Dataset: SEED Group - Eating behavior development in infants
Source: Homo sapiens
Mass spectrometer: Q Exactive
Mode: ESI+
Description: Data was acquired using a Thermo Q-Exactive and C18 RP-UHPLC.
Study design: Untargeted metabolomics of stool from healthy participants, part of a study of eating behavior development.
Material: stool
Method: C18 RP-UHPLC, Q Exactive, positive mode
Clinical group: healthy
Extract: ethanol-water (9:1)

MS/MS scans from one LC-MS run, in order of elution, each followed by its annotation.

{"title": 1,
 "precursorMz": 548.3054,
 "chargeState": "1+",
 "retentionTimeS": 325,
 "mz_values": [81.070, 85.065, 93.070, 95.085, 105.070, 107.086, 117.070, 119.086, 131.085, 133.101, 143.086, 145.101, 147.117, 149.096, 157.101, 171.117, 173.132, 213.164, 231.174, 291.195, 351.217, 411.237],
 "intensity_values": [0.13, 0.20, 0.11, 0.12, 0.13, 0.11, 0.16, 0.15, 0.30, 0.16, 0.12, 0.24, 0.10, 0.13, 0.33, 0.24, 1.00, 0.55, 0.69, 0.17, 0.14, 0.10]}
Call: Ion C26H46NO11+, likely [M+NH4]+ of C26H42O11; structure open.
Peak formulas, by exact mass: m/z 81.070 C6H9+ | m/z 85.065 C5H9O+ | m/z 93.070 C7H9+ | m/z 95.085 C7H11+ | m/z 105.070 C8H9+ | m/z 107.086 C8H11+ | m/z 117.070 C9H9+ | m/z 119.086 C9H11+ | m/z 131.085 C10H11+ | m/z 143.086 C11H11+ | m/z 145.101 C11H13+ | m/z 147.117 C11H15+ | m/z 149.096 C10H13O+ | m/z 157.101 C12H13+ | m/z 171.117 C13H15+ | m/z 173.132 C13H17+ | m/z 213.164 C16H21+ | m/z 231.174 C16H23O+ | m/z 291.195 C18H27O3+ | m/z 351.217 C20H31O5+ | m/z 411.237 C22H35O7+

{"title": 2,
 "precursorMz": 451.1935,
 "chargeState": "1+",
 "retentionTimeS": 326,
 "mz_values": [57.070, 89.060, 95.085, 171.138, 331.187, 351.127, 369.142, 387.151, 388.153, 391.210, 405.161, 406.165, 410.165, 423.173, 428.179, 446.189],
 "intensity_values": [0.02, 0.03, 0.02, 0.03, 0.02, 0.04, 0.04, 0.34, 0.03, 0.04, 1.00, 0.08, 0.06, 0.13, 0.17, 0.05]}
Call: Not annotated.

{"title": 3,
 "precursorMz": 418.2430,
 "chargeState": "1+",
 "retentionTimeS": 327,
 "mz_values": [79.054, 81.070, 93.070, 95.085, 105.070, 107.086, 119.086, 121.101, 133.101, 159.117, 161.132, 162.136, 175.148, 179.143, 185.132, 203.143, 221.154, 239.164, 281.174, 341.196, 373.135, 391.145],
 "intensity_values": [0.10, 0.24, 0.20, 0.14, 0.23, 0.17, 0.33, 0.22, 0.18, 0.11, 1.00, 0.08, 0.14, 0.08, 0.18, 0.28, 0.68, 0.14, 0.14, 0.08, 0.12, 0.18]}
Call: Ion C20H36NO8+, likely [M+NH4]+ of C20H32O8; structure open.
Peak formulas, by exact mass: m/z 79.054 C6H7+ | m/z 81.070 C6H9+ | m/z 93.070 C7H9+ | m/z 95.085 C7H11+ | m/z 105.070 C8H9+ | m/z 107.086 C8H11+ | m/z 119.086 C9H11+ | m/z 121.101 C9H13+ | m/z 159.117 C12H15+ | m/z 161.132 C12H17+ | m/z 175.148 C13H19+ | m/z 179.143 C12H19O+ | m/z 185.132 C14H17+ | m/z 203.143 C14H19O+ | m/z 221.154 C14H21O2+ | m/z 239.164 C14H23O3+ | m/z 281.174 C16H25O4+ | m/z 341.196 C18H29O6+

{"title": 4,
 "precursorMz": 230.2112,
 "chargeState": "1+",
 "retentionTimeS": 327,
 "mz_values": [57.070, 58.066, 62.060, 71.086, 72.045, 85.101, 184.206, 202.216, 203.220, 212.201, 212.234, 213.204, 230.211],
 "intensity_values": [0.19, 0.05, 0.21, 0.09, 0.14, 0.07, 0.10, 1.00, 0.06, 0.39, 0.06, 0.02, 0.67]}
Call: Ion C13H28NO2+, likely [M+H]+ of C13H27NO2; structure open.
Peak formulas, by exact mass: m/z 57.070 C4H9+ | m/z 58.066 C3H8N+ | m/z 62.060 C2H8NO+ | m/z 71.086 C5H11+ | m/z 72.045 C3H6NO+ | m/z 85.101 C6H13+ | m/z 184.206 C12H26N+ | m/z 202.216 C12H28NO+ | m/z 212.201 C13H26NO+ | m/z 230.211 C13H28NO2+ (precursor)

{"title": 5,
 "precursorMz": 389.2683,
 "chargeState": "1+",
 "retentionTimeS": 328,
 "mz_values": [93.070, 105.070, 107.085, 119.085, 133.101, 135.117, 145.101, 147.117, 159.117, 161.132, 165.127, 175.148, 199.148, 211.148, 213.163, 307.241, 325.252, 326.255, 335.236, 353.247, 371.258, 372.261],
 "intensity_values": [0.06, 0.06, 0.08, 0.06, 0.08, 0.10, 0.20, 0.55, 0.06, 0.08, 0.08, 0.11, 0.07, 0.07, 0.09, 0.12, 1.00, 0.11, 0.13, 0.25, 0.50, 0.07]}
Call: Composition C24H37O4+; not identified further. Likely class: Steroids and steroid derivatives.
Peak formulas, by exact mass: m/z 93.070 C7H9+ | m/z 105.070 C8H9+ | m/z 107.085 C8H11+ | m/z 119.085 C9H11+ | m/z 135.117 C10H15+ | m/z 145.101 C11H13+ | m/z 147.117 C11H15+ | m/z 159.117 C12H15+ | m/z 161.132 C12H17+ | m/z 165.127 C11H17O+ | m/z 175.148 C13H19+ | m/z 199.148 C15H19+ | m/z 211.148 C16H19+ | m/z 213.163 C16H21+ | m/z 307.241 C23H31+ | m/z 325.252 C23H33O+ | m/z 335.236 C24H31O+ | m/z 353.247 C24H33O2+ | m/z 371.258 C24H35O3+

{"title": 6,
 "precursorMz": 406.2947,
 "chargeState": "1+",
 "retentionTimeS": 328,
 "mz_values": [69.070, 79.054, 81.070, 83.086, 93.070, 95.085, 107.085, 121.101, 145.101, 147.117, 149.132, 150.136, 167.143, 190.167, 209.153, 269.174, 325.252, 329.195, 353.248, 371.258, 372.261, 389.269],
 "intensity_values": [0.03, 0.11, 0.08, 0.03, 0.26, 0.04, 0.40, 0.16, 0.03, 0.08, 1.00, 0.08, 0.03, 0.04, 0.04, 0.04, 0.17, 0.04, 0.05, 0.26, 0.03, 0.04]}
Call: Composition C24H40NO4+; not identified further.
Peak formulas, by exact mass: m/z 79.054 C6H7+ | m/z 81.070 C6H9+ | m/z 93.070 C7H9+ | m/z 95.085 C7H11+ | m/z 107.085 C8H11+ | m/z 121.101 C9H13+ | m/z 147.117 C11H15+ | m/z 149.132 C11H17+ | m/z 325.252 C23H33O+ | m/z 353.248 C24H33O2+ | m/z 371.258 C24H35O3+

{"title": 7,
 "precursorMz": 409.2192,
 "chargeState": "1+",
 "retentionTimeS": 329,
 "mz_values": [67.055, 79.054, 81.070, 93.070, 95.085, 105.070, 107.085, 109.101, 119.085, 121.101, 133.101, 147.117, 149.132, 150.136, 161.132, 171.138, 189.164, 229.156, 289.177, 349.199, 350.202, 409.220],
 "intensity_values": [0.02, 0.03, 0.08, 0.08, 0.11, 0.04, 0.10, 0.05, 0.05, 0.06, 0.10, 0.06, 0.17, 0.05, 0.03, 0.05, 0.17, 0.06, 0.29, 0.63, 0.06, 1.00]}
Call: Ion C20H34NaO7+, likely [M+Na]+ of C20H34O7; structure open.
Peak formulas, by exact mass: m/z 79.054 C6H7+ | m/z 81.070 C6H9+ | m/z 93.070 C7H9+ | m/z 95.085 C7H11+ | m/z 105.070 C8H9+ | m/z 107.085 C8H11+ | m/z 109.101 C8H13+ | m/z 119.085 C9H11+ | m/z 121.101 C9H13+ | m/z 147.117 C11H15+ | m/z 149.132 C11H17+ | m/z 161.132 C12H17+ | m/z 171.138 C10H19O2+ | m/z 189.164 C14H21+ | m/z 229.156 C14H22NaO+ | m/z 289.177 C16H26NaO3+ | m/z 349.199 C18H30NaO5+ | m/z 409.220 C20H34NaO7+ (precursor)

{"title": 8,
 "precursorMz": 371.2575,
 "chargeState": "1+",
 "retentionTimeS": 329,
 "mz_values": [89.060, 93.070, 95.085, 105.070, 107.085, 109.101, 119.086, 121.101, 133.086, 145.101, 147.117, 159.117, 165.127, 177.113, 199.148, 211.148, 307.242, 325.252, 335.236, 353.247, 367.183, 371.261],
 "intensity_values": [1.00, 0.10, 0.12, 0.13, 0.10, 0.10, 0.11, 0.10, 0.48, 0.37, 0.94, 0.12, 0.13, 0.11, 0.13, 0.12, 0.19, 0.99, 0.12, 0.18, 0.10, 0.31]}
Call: Composition C24H35O3+; not identified further.
Possible structures for C24H36O4 [M+H-H2O]+ (probability): 0.26 3,12-Diketocholanic acid, CC(CCC(=O)O)C1CCC2C3CCC4CC(=O)CCC4(C)C3CC(=O)C12C | 0.74 other
Peak formulas, by exact mass: m/z 93.070 C7H9+ | m/z 95.085 C7H11+ | m/z 105.070 C8H9+ | m/z 107.085 C8H11+ | m/z 109.101 C8H13+ | m/z 119.086 C9H11+ | m/z 121.101 C9H13+ | m/z 145.101 C11H13+ | m/z 147.117 C11H15+ | m/z 159.117 C12H15+ | m/z 165.127 C11H17O+ | m/z 199.148 C15H19+ | m/z 211.148 C16H19+ | m/z 307.242 C23H31+ | m/z 325.252 C23H33O+ | m/z 335.236 C24H31O+ | m/z 353.247 C24H33O2+ | m/z 371.261 C24H35O3+ (precursor)

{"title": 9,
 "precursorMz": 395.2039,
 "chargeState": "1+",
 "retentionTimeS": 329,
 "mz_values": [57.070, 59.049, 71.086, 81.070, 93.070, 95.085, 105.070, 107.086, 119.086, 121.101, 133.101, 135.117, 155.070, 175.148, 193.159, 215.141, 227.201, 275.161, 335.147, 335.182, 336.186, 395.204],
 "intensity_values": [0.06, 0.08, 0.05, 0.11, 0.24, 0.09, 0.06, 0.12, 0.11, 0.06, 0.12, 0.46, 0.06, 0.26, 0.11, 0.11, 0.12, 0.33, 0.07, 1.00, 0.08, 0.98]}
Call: Ion C19H32NaO7+, likely [M+Na]+ of C19H32O7; structure open.
Peak formulas, by exact mass: m/z 57.070 C4H9+ | m/z 59.049 C3H7O+ | m/z 71.086 C5H11+ | m/z 81.070 C6H9+ | m/z 93.070 C7H9+ | m/z 95.085 C7H11+ | m/z 105.070 C8H9+ | m/z 107.086 C8H11+ | m/z 119.086 C9H11+ | m/z 121.101 C9H13+ | m/z 135.117 C10H15+ | m/z 155.070 C8H11O3+ | m/z 175.148 C13H19+ | m/z 193.159 C13H21O+ | m/z 215.141 C13H20NaO+ | m/z 227.201 C14H27O2+ | m/z 275.161 C15H24NaO3+ | m/z 335.147 C16H24NaO6+ | m/z 335.182 C17H28NaO5+ | m/z 395.204 C19H32NaO7+ (precursor)

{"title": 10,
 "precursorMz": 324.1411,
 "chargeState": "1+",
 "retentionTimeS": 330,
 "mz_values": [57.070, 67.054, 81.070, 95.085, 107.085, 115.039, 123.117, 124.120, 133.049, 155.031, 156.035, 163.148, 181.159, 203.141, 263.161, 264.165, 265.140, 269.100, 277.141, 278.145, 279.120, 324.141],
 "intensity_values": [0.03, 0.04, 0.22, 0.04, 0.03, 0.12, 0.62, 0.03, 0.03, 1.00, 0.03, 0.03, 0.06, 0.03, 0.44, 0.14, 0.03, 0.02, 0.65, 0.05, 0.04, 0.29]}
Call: Ion C14H23NNaO6+, likely [M+Na]+ of C14H23NO6; structure open.
Peak formulas, by exact mass: m/z 67.054 C5H7+ | m/z 81.070 C6H9+ | m/z 115.039 C5H7O3+ | m/z 123.117 C9H15+ | m/z 155.031 C5H8NaO4+ | m/z 181.159 C12H21O+ | m/z 279.120 C13H20NaO5+ | m/z 324.141 C14H23NNaO6+ (precursor)

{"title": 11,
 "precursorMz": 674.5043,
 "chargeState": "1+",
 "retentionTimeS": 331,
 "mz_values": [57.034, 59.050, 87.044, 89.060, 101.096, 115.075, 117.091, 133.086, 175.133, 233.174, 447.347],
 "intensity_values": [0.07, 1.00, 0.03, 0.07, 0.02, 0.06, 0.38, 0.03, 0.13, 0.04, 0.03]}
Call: [M+NH4]+ of C33H68O12: PPG (11), CC(O)COC(C)COC(C)COC(C)COC(C)COC(C)COC(C)COC(C)COC(C)COC(C)COC(C)CO. Likely class: Organooxygen compounds.
Possible structures for C33H68O12 [M+NH4]+ (probability): 0.94 PPG (11), CC(O)COC(C)COC(C)COC(C)COC(C)COC(C)COC(C)COC(C)COC(C)COC(C)COC(C)CO | 0.06 other
Peak formulas, by exact mass: m/z 57.034 C3H5O+ | m/z 59.050 C3H7O+ | m/z 89.060 C4H9O2+ from *COC(C)CO | m/z 115.075 C6H11O2+ | m/z 117.091 C6H13O2+ | m/z 175.133 C9H19O3+ | m/z 233.174 C12H25O4+

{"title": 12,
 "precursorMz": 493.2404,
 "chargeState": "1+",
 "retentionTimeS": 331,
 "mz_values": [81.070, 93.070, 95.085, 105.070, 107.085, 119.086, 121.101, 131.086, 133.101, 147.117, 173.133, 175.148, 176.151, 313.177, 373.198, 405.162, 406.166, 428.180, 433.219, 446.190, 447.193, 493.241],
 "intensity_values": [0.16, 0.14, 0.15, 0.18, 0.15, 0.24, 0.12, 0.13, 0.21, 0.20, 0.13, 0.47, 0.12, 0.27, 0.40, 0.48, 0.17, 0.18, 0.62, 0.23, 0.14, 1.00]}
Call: Ion C24H38NaO9+, likely [M+Na]+ of C24H38O9; structure open.
Peak formulas, by exact mass: m/z 81.070 C6H9+ | m/z 93.070 C7H9+ | m/z 95.085 C7H11+ | m/z 105.070 C8H9+ | m/z 107.085 C8H11+ | m/z 119.086 C9H11+ | m/z 121.101 C9H13+ | m/z 131.086 C10H11+ | m/z 147.117 C11H15+ | m/z 173.133 C13H17+ | m/z 175.148 C13H19+ | m/z 313.177 C18H26NaO3+ | m/z 373.198 C20H30NaO5+ | m/z 433.219 C22H34NaO7+ | m/z 493.241 C24H38NaO9+ (precursor)

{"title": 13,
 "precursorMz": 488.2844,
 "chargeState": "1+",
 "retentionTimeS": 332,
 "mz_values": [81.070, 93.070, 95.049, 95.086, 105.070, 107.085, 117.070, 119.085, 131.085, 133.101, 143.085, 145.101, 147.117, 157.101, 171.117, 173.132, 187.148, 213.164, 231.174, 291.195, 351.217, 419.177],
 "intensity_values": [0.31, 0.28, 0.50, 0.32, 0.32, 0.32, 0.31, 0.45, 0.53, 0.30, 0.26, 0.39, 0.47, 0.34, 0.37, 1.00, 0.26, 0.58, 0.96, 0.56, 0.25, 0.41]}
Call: Ion C24H42NO9+, likely [M+NH4]+ of C24H38O9; structure open.
Peak formulas, by exact mass: m/z 81.070 C6H9+ | m/z 93.070 C7H9+ | m/z 95.049 C6H7O+ | m/z 95.086 C7H11+ | m/z 105.070 C8H9+ | m/z 107.085 C8H11+ | m/z 117.070 C9H9+ | m/z 119.085 C9H11+ | m/z 131.085 C10H11+ | m/z 143.085 C11H11+ | m/z 145.101 C11H13+ | m/z 147.117 C11H15+ | m/z 157.101 C12H13+ | m/z 171.117 C13H15+ | m/z 173.132 C13H17+ | m/z 187.148 C14H19+ | m/z 213.164 C16H21+ | m/z 231.174 C16H23O+ | m/z 291.195 C18H27O3+ | m/z 351.217 C20H31O5+

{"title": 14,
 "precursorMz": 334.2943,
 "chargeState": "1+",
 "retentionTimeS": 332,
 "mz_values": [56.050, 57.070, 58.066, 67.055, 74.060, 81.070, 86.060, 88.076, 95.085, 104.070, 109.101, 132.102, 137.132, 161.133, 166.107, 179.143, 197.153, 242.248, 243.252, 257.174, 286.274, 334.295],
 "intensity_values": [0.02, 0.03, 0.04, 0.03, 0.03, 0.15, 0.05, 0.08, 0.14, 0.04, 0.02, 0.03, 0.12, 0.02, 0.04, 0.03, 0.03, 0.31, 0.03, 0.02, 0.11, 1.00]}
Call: Tentative composition C18H40NO4+.
Peak formulas, by exact mass: m/z 56.050 C3H6N+ | m/z 57.070 C4H9+ | m/z 58.066 C3H8N+ | m/z 67.055 C5H7+ | m/z 74.060 C3H8NO+ | m/z 81.070 C6H9+ | m/z 86.060 C4H8NO+ | m/z 88.076 C4H10NO+ | m/z 95.085 C7H11+ | m/z 104.070 C4H10NO2+ | m/z 109.101 C8H13+ | m/z 132.102 C6H14NO2+ | m/z 137.132 C10H17+ | m/z 161.133 C12H17+ | m/z 166.107 C6H16NO4+ | m/z 179.143 C12H19O+ | m/z 242.248 C15H32NO+ | m/z 286.274 C17H36NO2+ | m/z 334.295 C18H40NO4+ (precursor)

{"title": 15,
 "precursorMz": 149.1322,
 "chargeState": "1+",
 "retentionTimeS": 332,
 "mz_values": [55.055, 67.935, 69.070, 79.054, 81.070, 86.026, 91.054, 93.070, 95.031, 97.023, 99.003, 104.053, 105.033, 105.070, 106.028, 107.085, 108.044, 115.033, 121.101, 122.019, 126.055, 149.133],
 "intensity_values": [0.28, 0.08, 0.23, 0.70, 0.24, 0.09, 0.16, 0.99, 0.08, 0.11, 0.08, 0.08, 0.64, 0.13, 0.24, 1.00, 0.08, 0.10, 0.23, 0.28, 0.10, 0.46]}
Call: Composition C11H17+; not identified further.
Peak formulas, by exact mass: m/z 55.055 C4H7+ | m/z 69.070 C5H9+ | m/z 79.054 C6H7+ | m/z 81.070 C6H9+ | m/z 91.054 C7H7+ | m/z 93.070 C7H9+ | m/z 105.070 C8H9+ | m/z 107.085 C8H11+ | m/z 121.101 C9H13+ | m/z 149.133 C11H17+ (precursor)

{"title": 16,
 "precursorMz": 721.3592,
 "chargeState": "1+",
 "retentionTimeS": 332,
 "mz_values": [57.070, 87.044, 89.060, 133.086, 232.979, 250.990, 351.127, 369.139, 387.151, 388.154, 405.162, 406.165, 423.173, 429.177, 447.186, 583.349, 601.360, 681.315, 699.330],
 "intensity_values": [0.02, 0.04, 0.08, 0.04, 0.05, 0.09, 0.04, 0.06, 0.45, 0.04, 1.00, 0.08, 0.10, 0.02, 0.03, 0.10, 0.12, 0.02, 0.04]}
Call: Unknown.

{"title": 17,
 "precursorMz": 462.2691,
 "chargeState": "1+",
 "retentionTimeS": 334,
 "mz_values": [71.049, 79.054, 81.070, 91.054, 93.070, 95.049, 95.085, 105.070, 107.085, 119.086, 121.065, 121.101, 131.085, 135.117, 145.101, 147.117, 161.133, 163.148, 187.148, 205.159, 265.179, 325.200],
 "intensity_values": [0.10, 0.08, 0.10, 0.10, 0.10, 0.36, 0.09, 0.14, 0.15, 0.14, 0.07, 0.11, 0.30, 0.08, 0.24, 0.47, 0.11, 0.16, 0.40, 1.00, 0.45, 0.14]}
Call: Ion C22H40NO9+, likely [M+NH4]+ of C22H36O9; structure open. Likely class: Carboxylic acids and derivatives.
Peak formulas, by exact mass: m/z 71.049 C4H7O+ | m/z 79.054 C6H7+ | m/z 81.070 C6H9+ | m/z 91.054 C7H7+ | m/z 93.070 C7H9+ | m/z 95.049 C6H7O+ | m/z 95.085 C7H11+ | m/z 105.070 C8H9+ | m/z 107.085 C8H11+ | m/z 119.086 C9H11+ | m/z 121.065 C8H9O+ | m/z 121.101 C9H13+ | m/z 131.085 C10H11+ | m/z 135.117 C10H15+ | m/z 145.101 C11H13+ | m/z 147.117 C11H15+ | m/z 161.133 C12H17+ | m/z 163.148 C12H19+ | m/z 187.148 C14H19+ | m/z 205.159 C14H21O+ | m/z 265.179 C16H25O3+ | m/z 325.200 C18H29O5+

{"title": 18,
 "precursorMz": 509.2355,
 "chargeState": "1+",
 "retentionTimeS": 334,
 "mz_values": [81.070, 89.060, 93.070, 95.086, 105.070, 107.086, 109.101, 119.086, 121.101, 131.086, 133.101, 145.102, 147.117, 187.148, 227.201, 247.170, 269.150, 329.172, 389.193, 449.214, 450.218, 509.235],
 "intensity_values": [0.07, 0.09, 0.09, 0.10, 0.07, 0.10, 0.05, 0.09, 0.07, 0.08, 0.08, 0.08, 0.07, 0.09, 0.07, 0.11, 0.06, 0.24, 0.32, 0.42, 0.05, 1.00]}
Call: Ion C24H38NaO10+, likely [M+Na]+ of C24H38O10; structure open.
Peak formulas, by exact mass: m/z 81.070 C6H9+ | m/z 89.060 C4H9O2+ | m/z 93.070 C7H9+ | m/z 95.086 C7H11+ | m/z 105.070 C8H9+ | m/z 107.086 C8H11+ | m/z 109.101 C8H13+ | m/z 119.086 C9H11+ | m/z 121.101 C9H13+ | m/z 131.086 C10H11+ | m/z 145.102 C11H13+ | m/z 147.117 C11H15+ | m/z 187.148 C14H19+ | m/z 227.201 C14H27O2+ | m/z 247.170 C16H23O2+ | m/z 269.150 C16H22NaO2+ | m/z 329.172 C18H26NaO4+ | m/z 389.193 C20H30NaO6+ | m/z 449.214 C22H34NaO8+ | m/z 509.235 C24H38NaO10+ (precursor)

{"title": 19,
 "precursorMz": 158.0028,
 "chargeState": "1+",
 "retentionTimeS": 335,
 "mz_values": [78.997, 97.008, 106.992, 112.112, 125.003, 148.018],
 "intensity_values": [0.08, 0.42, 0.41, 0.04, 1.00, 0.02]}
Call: Unassigned.

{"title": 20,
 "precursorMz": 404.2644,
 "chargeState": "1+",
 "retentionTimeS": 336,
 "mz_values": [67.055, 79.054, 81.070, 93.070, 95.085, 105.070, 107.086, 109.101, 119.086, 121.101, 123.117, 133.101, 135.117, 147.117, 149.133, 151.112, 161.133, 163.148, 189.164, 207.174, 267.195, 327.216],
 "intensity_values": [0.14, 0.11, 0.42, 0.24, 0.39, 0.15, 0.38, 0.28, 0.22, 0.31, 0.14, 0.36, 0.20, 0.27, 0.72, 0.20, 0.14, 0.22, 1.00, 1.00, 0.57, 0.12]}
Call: Ion C20H38NO7+, likely [M+NH4]+ of C20H34O7; structure open.
Peak formulas, by exact mass: m/z 67.055 C5H7+ | m/z 79.054 C6H7+ | m/z 81.070 C6H9+ | m/z 93.070 C7H9+ | m/z 95.085 C7H11+ | m/z 105.070 C8H9+ | m/z 107.086 C8H11+ | m/z 109.101 C8H13+ | m/z 119.086 C9H11+ | m/z 121.101 C9H13+ | m/z 123.117 C9H15+ | m/z 135.117 C10H15+ | m/z 147.117 C11H15+ | m/z 149.133 C11H17+ | m/z 151.112 C10H15O+ | m/z 161.133 C12H17+ | m/z 163.148 C12H19+ | m/z 189.164 C14H21+ | m/z 207.174 C14H23O+ | m/z 267.195 C16H27O3+ | m/z 327.216 C18H31O5+

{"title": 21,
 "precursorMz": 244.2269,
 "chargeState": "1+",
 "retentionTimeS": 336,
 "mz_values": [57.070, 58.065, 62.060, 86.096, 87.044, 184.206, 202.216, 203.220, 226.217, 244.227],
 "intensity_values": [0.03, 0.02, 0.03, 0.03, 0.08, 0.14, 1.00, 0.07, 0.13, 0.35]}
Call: Ion C14H30NO2+, likely [M+H]+ of C14H29NO2; structure open. Likely class: Carboxylic acids and derivatives.
Possible structures for C14H29NO2 [M+H]+ (probability): 0.21 CCCCCCCCCCN(CCO)C(C)=O (in silico) | 0.79 other
Peak formulas, by exact mass: m/z 87.044 C4H7O2+ | m/z 184.206 C12H26N+ | m/z 202.216 C12H28NO+ | m/z 226.217 C14H28NO+ | m/z 244.227 C14H30NO2+ (precursor)

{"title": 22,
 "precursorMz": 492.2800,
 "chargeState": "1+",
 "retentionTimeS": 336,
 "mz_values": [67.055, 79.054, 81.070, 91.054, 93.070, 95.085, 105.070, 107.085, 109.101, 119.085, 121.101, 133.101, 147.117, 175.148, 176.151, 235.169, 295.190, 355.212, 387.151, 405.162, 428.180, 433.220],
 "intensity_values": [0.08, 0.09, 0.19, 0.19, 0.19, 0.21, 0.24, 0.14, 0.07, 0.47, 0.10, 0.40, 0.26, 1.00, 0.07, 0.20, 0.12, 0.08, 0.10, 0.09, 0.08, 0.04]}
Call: Ion C23H42NO10+, likely [M+NH4]+ of C23H38O10; structure open. Likely class: Carboxylic acids and derivatives.
Peak formulas, by exact mass: m/z 67.055 C5H7+ | m/z 79.054 C6H7+ | m/z 81.070 C6H9+ | m/z 91.054 C7H7+ | m/z 93.070 C7H9+ | m/z 95.085 C7H11+ | m/z 105.070 C8H9+ | m/z 107.085 C8H11+ | m/z 109.101 C8H13+ | m/z 119.085 C9H11+ | m/z 121.101 C9H13+ | m/z 147.117 C11H15+ | m/z 175.148 C13H19+ | m/z 235.169 C15H23O2+ | m/z 295.190 C17H27O4+ | m/z 355.212 C19H31O6+

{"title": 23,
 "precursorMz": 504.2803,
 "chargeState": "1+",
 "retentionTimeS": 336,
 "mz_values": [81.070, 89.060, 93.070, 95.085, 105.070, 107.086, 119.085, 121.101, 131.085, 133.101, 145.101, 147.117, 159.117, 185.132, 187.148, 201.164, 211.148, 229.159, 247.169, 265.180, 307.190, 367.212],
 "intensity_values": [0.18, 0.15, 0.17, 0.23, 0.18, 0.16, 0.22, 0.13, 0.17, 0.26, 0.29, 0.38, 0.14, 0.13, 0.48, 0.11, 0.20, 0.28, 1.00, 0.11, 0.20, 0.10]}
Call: Ion C24H42NO10+, likely [M+NH4]+ of C24H38O10; structure open.
Peak formulas, by exact mass: m/z 81.070 C6H9+ | m/z 89.060 C4H9O2+ | m/z 93.070 C7H9+ | m/z 95.085 C7H11+ | m/z 105.070 C8H9+ | m/z 107.086 C8H11+ | m/z 119.085 C9H11+ | m/z 121.101 C9H13+ | m/z 131.085 C10H11+ | m/z 145.101 C11H13+ | m/z 147.117 C11H15+ | m/z 159.117 C12H15+ | m/z 185.132 C14H17+ | m/z 187.148 C14H19+ | m/z 201.164 C15H21+ | m/z 211.148 C16H19+ | m/z 229.159 C16H21O+ | m/z 247.169 C16H23O2+ | m/z 265.180 C16H25O3+ | m/z 307.190 C18H27O4+ | m/z 367.212 C20H31O6+

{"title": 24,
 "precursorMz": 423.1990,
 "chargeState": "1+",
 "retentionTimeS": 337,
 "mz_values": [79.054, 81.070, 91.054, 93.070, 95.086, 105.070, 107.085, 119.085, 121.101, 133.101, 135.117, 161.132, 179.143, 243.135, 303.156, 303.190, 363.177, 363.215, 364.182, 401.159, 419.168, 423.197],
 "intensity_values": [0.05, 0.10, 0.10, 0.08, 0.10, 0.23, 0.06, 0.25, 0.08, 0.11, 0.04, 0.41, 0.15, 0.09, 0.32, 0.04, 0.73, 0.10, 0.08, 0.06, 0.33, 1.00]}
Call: Ion C20H32NaO8+, likely [M+Na]+ of C20H32O8; structure open.
Peak formulas, by exact mass: m/z 79.054 C6H7+ | m/z 81.070 C6H9+ | m/z 91.054 C7H7+ | m/z 93.070 C7H9+ | m/z 95.086 C7H11+ | m/z 105.070 C8H9+ | m/z 107.085 C8H11+ | m/z 119.085 C9H11+ | m/z 121.101 C9H13+ | m/z 135.117 C10H15+ | m/z 161.132 C12H17+ | m/z 179.143 C12H19O+ | m/z 243.135 C14H20NaO2+ | m/z 303.156 C16H24NaO4+ | m/z 363.177 C18H28NaO6+ | m/z 423.197 C20H32NaO8+ (precursor)

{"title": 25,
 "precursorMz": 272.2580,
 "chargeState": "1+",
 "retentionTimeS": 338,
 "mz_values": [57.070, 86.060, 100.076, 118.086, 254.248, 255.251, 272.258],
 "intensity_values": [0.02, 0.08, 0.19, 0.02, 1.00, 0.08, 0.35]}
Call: Ion C16H34NO2+, likely [M+H]+ of C16H33NO2; structure open.
Possible structures for C16H33NO2 [M+H]+ (probability): 0.11 CCCCCCCCCCCCN1CCOC(O)C1 (in silico) | 0.89 other
Peak formulas, by exact mass: m/z 86.060 C4H8NO+ | m/z 100.076 C5H10NO+ | m/z 254.248 C16H32NO+ | m/z 272.258 C16H34NO2+ (precursor)
